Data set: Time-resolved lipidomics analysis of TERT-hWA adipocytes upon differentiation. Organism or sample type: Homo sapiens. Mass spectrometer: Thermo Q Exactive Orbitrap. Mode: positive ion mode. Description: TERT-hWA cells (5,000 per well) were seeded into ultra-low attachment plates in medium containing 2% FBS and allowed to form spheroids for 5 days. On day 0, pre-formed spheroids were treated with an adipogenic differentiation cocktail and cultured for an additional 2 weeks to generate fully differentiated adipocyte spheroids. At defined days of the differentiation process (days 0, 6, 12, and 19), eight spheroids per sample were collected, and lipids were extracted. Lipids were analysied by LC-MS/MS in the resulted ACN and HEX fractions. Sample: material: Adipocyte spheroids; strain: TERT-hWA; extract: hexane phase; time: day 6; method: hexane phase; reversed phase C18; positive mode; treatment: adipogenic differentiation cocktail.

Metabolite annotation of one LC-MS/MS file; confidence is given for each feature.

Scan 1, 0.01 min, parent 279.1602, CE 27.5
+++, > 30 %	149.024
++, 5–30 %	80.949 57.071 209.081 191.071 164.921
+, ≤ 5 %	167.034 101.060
C16H23O4+; most likely C16H22O4 as [M+H]+. No structure assigned.
Possible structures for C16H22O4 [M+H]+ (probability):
- 2-O-pentan-2-yl 1-O-propyl benzene-1,2-dicarboxylate, CCCOC(=O)c1ccccc1C(=O)OC(C)CCC, p=6%
- Dibutyl phthalate, CCCCOC(=O)c1ccccc1C(=O)OCCCC, p=4%
- Diisobutyl phthalate, CC(C)COC(=O)c1ccccc1C(=O)OCC(C)C, p=3%
- something else, p=87%
Annotated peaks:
- 57.071 = C4H9+
- 101.060 = C5H9O2+ (C11H14O2 lost)
- 149.024 = C8H5O3+ (C8H18O lost)
- 167.034 = C8H7O4+ (C8H16 lost)
- 191.071 = C11H11O3+ (C5H12O lost)
- 209.081 = C11H13O4+ (C5H10 lost)

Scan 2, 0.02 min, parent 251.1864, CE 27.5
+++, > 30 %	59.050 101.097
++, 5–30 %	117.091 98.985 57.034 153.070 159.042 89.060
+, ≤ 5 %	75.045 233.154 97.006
C12H27O5+; most likely C12H26O5 as [M+H]+. No structure assigned. Likely class: Organooxygen compounds.
Possible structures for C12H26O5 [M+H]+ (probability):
- Tetrapropylene glycol, CC(O)COC(C)COC(C)COC(C)CO, p=31%
- 1-[2-[2-(2-hydroxypropoxy)propoxy]propoxy]propan-2-ol, CC(O)COCC(C)OCC(C)OCC(C)O, p=6%
- 3-[3-[3-(3-hydroxypropoxy)propoxy]propoxy]propan-1-ol, OCCCOCCCOCCCOCCCO, p=5%
- CC(O)COC(C)COCC(C)OCC(C)O, p=3%
- something else, p=55%
Annotated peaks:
- 57.034 = C3H5O+ (C9H22O4 lost)
- 59.050 = C3H7O+ (C9H20O4 lost)
- 75.045 = C3H7O2+ (C9H20O3 lost)
- 89.060 = C4H9O2+ (C8H18O3 lost)
- 101.097 = C6H13O+ (C6H14O4 lost)
- 117.091 = C6H13O2+ (C6H14O3 lost)

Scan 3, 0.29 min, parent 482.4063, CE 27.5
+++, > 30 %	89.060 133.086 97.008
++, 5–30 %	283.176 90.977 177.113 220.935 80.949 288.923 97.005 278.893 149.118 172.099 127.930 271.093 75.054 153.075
C25H56NO7+; most likely C25H52O7 as [M+NH4]+. No structure assigned. Likely class: Organooxygen compounds.
Possible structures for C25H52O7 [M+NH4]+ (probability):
- CCCCCCCCCCCCCOCCOCCOCCOCCOCCOCCO, p=29%
- CC(C)CCCCCCCCCCOCCOCCOCCOCCOCCOCCO, p=4%
- CCCCCCCCCCCC(C)OCCOCCOCCOCCOCCOCCO (in silico), p=4%
- something else, p=63%
Annotated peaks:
- 149.118 = C7H17O3+
- 283.176 = C12H27O7+ (C13H29N lost)

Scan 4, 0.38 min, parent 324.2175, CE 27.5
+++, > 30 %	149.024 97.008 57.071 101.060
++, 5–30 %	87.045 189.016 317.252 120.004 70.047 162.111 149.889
The ion is C18H30NO4+.
Possible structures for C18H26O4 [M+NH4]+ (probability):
- Dipentyl phthalate, CCCCCOC(=O)c1ccccc1C(=O)OCCCCC, p=18%
- 2-O-heptyl 1-O-propyl benzene-1,2-dicarboxylate, CCCCCCCOC(=O)c1ccccc1C(=O)OCCC, p=5%
- something else, p=77%
Annotated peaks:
- 57.071 = C4H9+
- 87.045 = C4H7O2+
- 101.060 = C5H9O2+
- 149.024 = C8H5O3+ (C10H25NO lost)

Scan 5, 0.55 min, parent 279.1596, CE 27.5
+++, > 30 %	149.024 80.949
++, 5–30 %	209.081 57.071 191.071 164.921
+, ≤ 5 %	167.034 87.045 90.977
C16H23O4+; most likely C16H22O4 as [M+H]+. No structure assigned. Likely class: Benzene and substituted derivatives.
Possible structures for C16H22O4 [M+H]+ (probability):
- 2-O-pentan-2-yl 1-O-propyl benzene-1,2-dicarboxylate, CCCOC(=O)c1ccccc1C(=O)OC(C)CCC, p=5%
- Dibutyl phthalate, CCCCOC(=O)c1ccccc1C(=O)OCCCC, p=4%
- Diisobutyl phthalate, CC(C)COC(=O)c1ccccc1C(=O)OCC(C)C, p=3%
- something else, p=88%
Annotated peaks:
- 57.071 = C4H9+
- 87.045 = C4H7O2+ (C12H16O2 lost)
- 149.024 = C8H5O3+ (C8H18O lost)
- 167.034 = C8H7O4+ (C8H16 lost)
- 191.071 = C11H11O3+ (C5H12O lost)
- 209.081 = C11H13O4+ (C5H10 lost)

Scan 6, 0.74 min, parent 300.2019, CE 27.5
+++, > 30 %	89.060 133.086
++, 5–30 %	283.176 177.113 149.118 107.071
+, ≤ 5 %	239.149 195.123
Hexaethylene glycol, OCCOCCOCCOCCOCCOCCO; C12H26O7, [M+NH4]+. No standard was run. Likely class: Organooxygen compounds.
Possible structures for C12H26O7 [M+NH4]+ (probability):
- Hexaethylene glycol, OCCOCCOCCOCCOCCOCCO, p=93%
- something else, p=7%
Annotated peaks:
- 89.060 = C4H9O2+
- 107.071 = C4H11O3+ (C8H19NO4 lost)
- 133.086 = C6H13O3+ (C6H17NO4 lost)
- 149.118 = C7H17O3+ (C5H13NO4 lost)
- 195.123 = C8H19O5+ (C4H11NO2 lost)
- 239.149 = C10H23O6+ (C2H7NO lost)
- 283.176 = C12H27O7+ (NH3 lost)

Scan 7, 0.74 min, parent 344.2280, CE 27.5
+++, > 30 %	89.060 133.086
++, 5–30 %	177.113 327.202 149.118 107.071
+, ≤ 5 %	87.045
heptaethylene glycol, OCCOCCOCCOCCOCCOCCOCCO; C14H30O8, [M+NH4]+. No standard was run. Likely class: Organooxygen compounds.
Possible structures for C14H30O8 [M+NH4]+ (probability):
- heptaethylene glycol, OCCOCCOCCOCCOCCOCCOCCO, p=94%
- something else, p=6%
Annotated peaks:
- 87.045 = C4H7O2+
- 89.060 = C4H9O2+
- 107.071 = C4H11O3+
- 133.086 = C6H13O3+
- 149.118 = C7H17O3+ (C7H17NO5 lost)
- 177.113 = C8H17O4+ (C6H17NO4 lost)
- 327.202 = C14H31O8+ (NH3 lost)

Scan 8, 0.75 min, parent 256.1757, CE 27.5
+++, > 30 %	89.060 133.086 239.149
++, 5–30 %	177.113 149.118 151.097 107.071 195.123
pentaethylene glycol, OCCOCCOCCOCCOCCO; C10H22O6, [M+NH4]+. No standard was run. Likely class: Organooxygen compounds.
Possible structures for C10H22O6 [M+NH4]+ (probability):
- pentaethylene glycol, OCCOCCOCCOCCOCCO, p=91%
- something else, p=9%
Annotated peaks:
- 89.060 = C4H9O2+ (C6H17NO4 lost)
- 107.071 = C4H11O3+ (C6H15NO3 lost)
- 133.086 = C6H13O3+ (C4H13NO3 lost)
- 149.118 = C7H17O3+ (C3H9NO3 lost)
- 151.097 = C6H15O4+ (C4H11NO2 lost)
- 177.113 = C8H17O4+ (C2H9NO2 lost)
- 195.123 = C8H19O5+ (C2H7NO lost)
- 239.149 = C10H23O6+ (NH3 lost)
